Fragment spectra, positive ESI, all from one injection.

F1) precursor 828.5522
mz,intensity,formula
146.9817,1,C2H5NaO4P+
184.0737,2,
623.5043,1,
645.4859,14,
769.4784,13,C43H71NaO8P+ loss of C3H9N
804.5526,2,
805.5544,4,
806.5677,1,
810.5919,1,
828.5535,100,C46H80NNaO8P+ precursor
Annotation?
C46H80NNaO8P+; most likely C46H80NO8P as [M+Na]+. No structure assigned. Estimated probability 0.90. Elutes at 357 s.

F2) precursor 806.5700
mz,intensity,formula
86.0979,1,
125.0002,3,C2H6O4P+
184.0732,34,
184.8589,3,
184.9590,3,
185.0641,3,
185.1672,2,
496.3385,3,C24H51NO7P+
550.3276,1,C30H49NO6P+
803.9878,11,
806.5621,100,C46H81NO8P+ precursor
What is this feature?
phosphatidylcholine; PC 38:6; C46H80NO8P; [M+H]+. Elutes at 370 s.

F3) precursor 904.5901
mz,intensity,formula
341.3050,10,C21H41O3+
627.5309,100,
887.5612,23,C47H84O13P+ loss of NH3
904.5871,20,C47H87NO13P+ precursor
Identity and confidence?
phosphatidylinositol; PI 38:4; C47H83O13P; [M+NH4]+. Elutes at 352 s.

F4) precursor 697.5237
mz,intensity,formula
184.0733,11,
514.4586,21,C32H61NNaO2+ loss of C5H14NO4P
616.1769,3,
638.4510,31,C34H66NNaO6P+ loss of C3H9N
656.1685,2,
675.5427,24,
697.5246,100,C37H75N2NaO6P+ precursor
Which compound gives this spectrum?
[M+Na]+ of SM 32:1;O2, C37H75N2O6P. Estimated probability 0.95. Elutes at 309 s.

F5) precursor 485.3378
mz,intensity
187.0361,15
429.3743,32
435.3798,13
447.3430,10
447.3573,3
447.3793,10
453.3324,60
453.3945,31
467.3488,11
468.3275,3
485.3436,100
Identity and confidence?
Not annotated. Elutes at 332 s.

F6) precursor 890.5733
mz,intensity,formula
327.2872,5,
613.5165,100,C40H69O4+
754.5336,19,
802.5330,8,
812.5928,16,
873.5453,16,C46H82O13P+ loss of NH3
890.5728,22,C46H85NO13P+ precursor
What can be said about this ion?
PI 37:4, C46H81O13P, [M+NH4]+; phosphatidylinositol by its class-specific fragments. Elutes at 335 s.

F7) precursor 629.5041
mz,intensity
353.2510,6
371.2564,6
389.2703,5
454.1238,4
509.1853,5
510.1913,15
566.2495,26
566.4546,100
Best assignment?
Unknown. Elutes at 290 s.

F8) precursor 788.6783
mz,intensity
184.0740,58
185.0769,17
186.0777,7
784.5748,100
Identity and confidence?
Unassigned. Elutes at 378 s.

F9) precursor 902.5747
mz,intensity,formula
339.2894,5,C21H39O3+
625.5187,100,
845.5786,5,
864.5694,6,
885.5468,16,C47H82O13P+ loss of NH3
902.5745,16,C47H85NO13P+ precursor
Identity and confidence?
[M+NH4]+ of PI 38:5, C47H81O13P (rule-based lipid annotation). Sum composition; the individual chains are not resolved. Elutes at 320 s.

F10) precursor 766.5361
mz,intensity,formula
184.0743,37,
339.2906,8,C21H39O3+
625.5208,100,C41H69O4+ loss of C2H8NO4P
731.6075,7,
Best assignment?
Ion formula C43H77NO8P+; adduct and structure open. Likely class: Glycerophospholipids. Estimated probability 1.00. Elutes at 392 s.

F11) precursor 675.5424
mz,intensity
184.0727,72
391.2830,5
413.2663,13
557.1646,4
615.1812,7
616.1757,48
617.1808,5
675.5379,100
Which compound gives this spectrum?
sphingomyelin; SM 32:1;O2; C37H75N2O6P; [M+H]+. Sum composition; the individual chains are not resolved. Elutes at 318 s.

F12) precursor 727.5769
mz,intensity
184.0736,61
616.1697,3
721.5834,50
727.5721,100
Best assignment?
[M+H]+ of SM 36:3;O2, C41H79N2O6P (rule-based lipid annotation). Only the total of carbons and double bonds is known. Elutes at 333 s.

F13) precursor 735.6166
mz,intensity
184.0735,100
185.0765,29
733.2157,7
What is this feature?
Unassigned. Elutes at 400 s.

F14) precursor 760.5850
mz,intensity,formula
86.0981,2,
125.0006,4,C2H6O4P+
184.0735,42,
184.8587,4,
184.9593,3,
185.0647,4,
185.1673,3,
496.3405,4,C24H51NO7P+
758.1531,11,
760.5811,100,C42H83NO8P+ precursor
What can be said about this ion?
phosphatidylcholine; PC 34:1; C42H82NO8P; [M+H]+. Elutes at 402 s.

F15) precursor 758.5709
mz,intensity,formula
86.0978,2,
125.0001,5,C2H6O4P+
184.0732,44,
184.8589,5,
184.9588,4,
185.0642,4,
185.1669,3,
496.3391,4,C24H51NO7P+
756.1400,12,
758.5624,100,C42H81NO8P+ precursor
Best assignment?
PC 34:2, C42H80NO8P, [M+H]+; phosphatidylcholine by its class-specific fragments. Elutes at 377 s.

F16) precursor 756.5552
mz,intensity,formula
124.9998,2,C2H6O4P+
184.0732,39,
184.9605,2,
754.1290,4,
756.5484,100,C42H79NO8P+ precursor
Which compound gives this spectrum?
Lipid: PC 34:3 (C42H78NO8P, [M+H]+). Elutes at 349 s.

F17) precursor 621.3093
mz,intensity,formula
215.1435,1,C15H19O+
223.0522,5,C11H12O3P+
271.2064,3,C19H27O+
279.1150,5,C15H20O3P+
335.1781,4,
397.0603,2,C17H19O7P2+
433.1555,2,C19H31O7P2+ loss of C14H20
453.1234,7,C21H27O7P2+ loss of C12H24
509.1857,25,C25H35O7P2+ loss of C8H16
565.2488,17,C29H43O7P2+ loss of C4H8
621.3116,100,C33H51O7P2+ precursor
What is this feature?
C33H51O7P2+; most likely C33H50O7P2 as [M+H]+. No structure assigned. Likely class: Benzene and substituted derivatives. Estimated probability 0.94. Elutes at 293 s.
Candidates for C33H50O7P2 [M+H]+, with the chance of each: CC(C)(C)c1ccc(OP2OCC3(CO2)COP(=O)(Oc2ccc(C(C)(C)C)cc2C(C)(C)C)OC3)c(C(C)(C)C)c1, p=0.30 | CC(C)(C)c1ccc(OP2(=O)OCC3(CO2)COP(=O)(c2ccc(C(C)(C)C)cc2C(C)(C)C)OC3)c(C(C)(C)C)c1 (in silico), p=0.04 | none of these, p=0.66

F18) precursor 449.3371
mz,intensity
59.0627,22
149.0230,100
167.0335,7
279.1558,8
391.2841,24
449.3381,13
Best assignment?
Unassigned. Elutes at 303 s.

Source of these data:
Organism: Mus musculus
Sample metadata: material: plasma; time: 10 months; treatment: maternal Western high-fat diet, no BPA
Dataset: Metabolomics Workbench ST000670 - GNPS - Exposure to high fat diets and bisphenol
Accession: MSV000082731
